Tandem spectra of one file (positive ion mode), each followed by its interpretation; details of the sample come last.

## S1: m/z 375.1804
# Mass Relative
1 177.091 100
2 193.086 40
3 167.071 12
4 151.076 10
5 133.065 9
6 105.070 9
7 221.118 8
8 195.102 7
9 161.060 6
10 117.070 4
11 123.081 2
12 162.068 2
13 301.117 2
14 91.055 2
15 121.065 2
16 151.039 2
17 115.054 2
The ion is C21H27O6+. (p = 0.97). Energy setting: 27.5.
Fragment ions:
- 105.070 = C8H9+
- 133.065 = C9H9O+
- 151.076 = C9H11O2+
- 161.060 = C10H9O2+
- 167.071 = C9H11O3+
- 177.091 = C11H13O2+
- 193.086 = C11H13O3+
- 195.102 = C11H15O3+
- 221.118 = C13H17O3+

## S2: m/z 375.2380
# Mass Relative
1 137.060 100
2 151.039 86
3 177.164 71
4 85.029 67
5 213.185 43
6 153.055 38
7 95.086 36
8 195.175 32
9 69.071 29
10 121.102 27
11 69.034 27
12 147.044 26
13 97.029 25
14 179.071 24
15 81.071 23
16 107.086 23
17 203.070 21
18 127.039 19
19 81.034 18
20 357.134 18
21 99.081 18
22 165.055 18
C19H35O7+; most likely C19H34O7 as [M+H]+. No structure assigned. (p = 0.91). Energy setting: 27.5.
Fragment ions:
- 69.034 = C4H5O+
- 69.071 = C5H9+
- 81.034 = C5H5O+
- 81.071 = C6H9+
- 85.029 = C4H5O2+
- 95.086 = C7H11+
- 97.029 = C5H5O2+
- 99.081 = C6H11O+
- 107.086 = C8H11+
- 121.102 = C9H13+
- 127.039 = C6H7O3+
- 137.060 = C8H9O2+
- 147.044 = C9H7O2+
- 151.039 = C8H7O3+
- 153.055 = C8H9O3+
- 165.055 = C9H9O3+
- 177.164 = C13H21+
- 179.071 = C10H11O3+
- 195.175 = C13H23O+
- 203.070 = C12H11O3+
- 213.185 = C13H25O2+

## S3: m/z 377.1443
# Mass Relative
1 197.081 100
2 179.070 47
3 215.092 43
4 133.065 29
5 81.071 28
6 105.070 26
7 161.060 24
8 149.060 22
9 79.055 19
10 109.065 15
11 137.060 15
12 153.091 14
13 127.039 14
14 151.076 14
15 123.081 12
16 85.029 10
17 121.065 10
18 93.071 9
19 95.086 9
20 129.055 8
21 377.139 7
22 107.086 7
C16H25O10+; most likely C16H24O10 as [M+H]+. No structure assigned. (p = 0.95). Energy setting: 27.5.
Fragment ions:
- 79.055 = C6H7+
- 81.071 = C6H9+
- 85.029 = C4H5O2+
- 93.071 = C7H9+
- 95.086 = C7H11+
- 105.070 = C8H9+
- 107.086 = C8H11+
- 109.065 = C7H9O+
- 121.065 = C8H9O+
- 123.081 = C8H11O+
- 127.039 = C6H7O3+
- 129.055 = C6H9O3+
- 133.065 = C9H9O+
- 137.060 = C8H9O2+
- 149.060 = C9H9O2+
- 151.076 = C9H11O2+
- 153.091 = C9H13O2+
- 161.060 = C10H9O2+
- 179.070 = C10H11O3+
- 197.081 = C10H13O4+
- 215.092 = C10H15O5+

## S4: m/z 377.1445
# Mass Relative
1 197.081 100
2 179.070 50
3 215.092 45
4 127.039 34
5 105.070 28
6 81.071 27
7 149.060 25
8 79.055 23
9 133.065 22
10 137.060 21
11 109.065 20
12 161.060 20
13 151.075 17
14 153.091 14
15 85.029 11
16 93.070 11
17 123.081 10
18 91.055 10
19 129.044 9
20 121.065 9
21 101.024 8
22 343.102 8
C16H25O10+; most likely C16H24O10 as [M+H]+. No structure assigned. (p = 0.95). Energy setting: 27.5.
Fragment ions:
- 79.055 = C6H7+
- 81.071 = C6H9+
- 85.029 = C4H5O2+
- 91.055 = C7H7+
- 93.070 = C7H9+
- 101.024 = C4H5O3+
- 105.070 = C8H9+
- 109.065 = C7H9O+
- 121.065 = C8H9O+
- 123.081 = C8H11O+
- 127.039 = C6H7O3+
- 133.065 = C9H9O+
- 137.060 = C8H9O2+
- 149.060 = C9H9O2+
- 151.075 = C9H11O2+
- 153.091 = C9H13O2+
- 161.060 = C10H9O2+
- 179.070 = C10H11O3+
- 197.081 = C10H13O4+
- 215.092 = C10H15O5+
- 343.102 = C15H19O9+ loss of CH6O

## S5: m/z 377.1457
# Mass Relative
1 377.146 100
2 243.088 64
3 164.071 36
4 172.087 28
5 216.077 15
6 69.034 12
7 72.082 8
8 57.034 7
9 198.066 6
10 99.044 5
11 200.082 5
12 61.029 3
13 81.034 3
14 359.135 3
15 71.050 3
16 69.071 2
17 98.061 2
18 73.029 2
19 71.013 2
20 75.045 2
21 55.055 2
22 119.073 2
Level 3: C17H20N4O6 | [M+H]+ | Riboflavin or isomer | Cc1cc2nc3c(=O)[nH]c(=O)nc-3n(CC(O)C(O)C(O)CO)c2cc1C. Energy setting: 27.5.
Fragment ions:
- 57.034 = C3H5O+
- 61.029 = C2H5O2+
- 69.034 = C4H5O+
- 71.013 = C3H3O2+
- 71.050 = C4H7O+
- 73.029 = C3H5O2+
- 75.045 = C3H7O2+
- 81.034 = C5H5O+
- 99.044 = C5H7O2+
- 172.087 = C10H10N3+
- 198.066 = C11H8N3O+
- 200.082 = C11H10N3O+
- 216.077 = C11H10N3O2+
- 243.088 = C12H11N4O2+
- 359.135 = C17H19N4O5+ loss of H2O
- 377.146 = precursor

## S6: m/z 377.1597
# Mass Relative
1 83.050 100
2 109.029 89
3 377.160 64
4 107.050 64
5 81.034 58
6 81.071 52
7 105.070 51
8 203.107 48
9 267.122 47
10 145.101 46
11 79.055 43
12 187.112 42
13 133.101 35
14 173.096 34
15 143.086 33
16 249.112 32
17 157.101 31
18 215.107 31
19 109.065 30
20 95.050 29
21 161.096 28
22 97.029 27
The ion is C20H25O7+. (p = 1.00). Energy setting: 27.5.
Fragment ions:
- 79.055 = C6H7+
- 81.034 = C5H5O+
- 81.071 = C6H9+
- 83.050 = C5H7O+
- 95.050 = C6H7O+
- 97.029 = C5H5O2+
- 105.070 = C8H9+
- 107.050 = C7H7O+
- 109.029 = C6H5O2+
- 109.065 = C7H9O+
- 133.101 = C10H13+
- 143.086 = C11H11+
- 145.101 = C11H13+
- 157.101 = C12H13+
- 161.096 = C11H13O+
- 173.096 = C12H13O+
- 187.112 = C13H15O+
- 203.107 = C13H15O2+
- 215.107 = C14H15O2+
- 249.112 = C14H17O4+
- 267.122 = C14H19O5+
- 377.160 = precursor

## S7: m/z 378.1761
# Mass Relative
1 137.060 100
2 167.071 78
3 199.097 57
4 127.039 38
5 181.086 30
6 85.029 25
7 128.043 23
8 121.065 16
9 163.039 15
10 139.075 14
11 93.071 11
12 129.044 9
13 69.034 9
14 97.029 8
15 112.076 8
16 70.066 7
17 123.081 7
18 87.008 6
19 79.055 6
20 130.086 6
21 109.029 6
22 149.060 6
C16H28NO9+; most likely C16H24O9 as [M+NH4]+. No structure assigned. (p = 0.97). Energy setting: 27.5.
Fragment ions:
- 69.034 = C4H5O+
- 79.055 = C6H7+
- 85.029 = C4H5O2+
- 87.008 = C3H3O3+
- 93.071 = C7H9+
- 97.029 = C5H5O2+
- 109.029 = C6H5O2+
- 121.065 = C8H9O+
- 123.081 = C8H11O+
- 127.039 = C6H7O3+
- 137.060 = C8H9O2+
- 139.075 = C8H11O2+
- 149.060 = C9H9O2+
- 163.039 = C9H7O3+
- 167.071 = C9H11O3+
- 181.086 = C10H13O3+
- 199.097 = C10H15O4+

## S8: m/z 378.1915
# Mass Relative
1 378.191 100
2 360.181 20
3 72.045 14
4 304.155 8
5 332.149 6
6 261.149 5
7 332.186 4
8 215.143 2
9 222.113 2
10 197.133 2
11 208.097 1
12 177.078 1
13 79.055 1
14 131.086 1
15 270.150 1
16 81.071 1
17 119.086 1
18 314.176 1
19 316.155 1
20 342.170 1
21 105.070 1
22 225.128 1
The ion is C20H28NO6+. (p = 0.97). Energy setting: 27.5.
Fragment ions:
- 72.045 = C3H6NO+
- 79.055 = C6H7+
- 81.071 = C6H9+
- 105.070 = C8H9+
- 119.086 = C9H11+
- 131.086 = C10H11+
- 197.133 = C15H17+
- 208.097 = C11H14NO3+
- 215.143 = C15H19O+
- 222.113 = C12H16NO3+
- 225.128 = C16H17O+
- 261.149 = C16H21O3+
- 270.150 = C17H20NO2+
- 304.155 = C17H22NO4+ loss of C3H6O2
- 314.176 = C19H24NO3+ loss of CH2O2 + H2O
- 316.155 = C18H22NO4+ loss of C2H6O2
- 332.149 = C18H22NO5+ loss of C2H6O
- 332.186 = C19H26NO4+ loss of CH2O2
- 342.170 = C20H24NO4+ loss of 2 H2O
- 360.181 = C20H26NO5+ loss of H2O
- 378.191 = precursor

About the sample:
Study organism: Forsythia viridissima
Mass spectrometer: Q Exactive
Data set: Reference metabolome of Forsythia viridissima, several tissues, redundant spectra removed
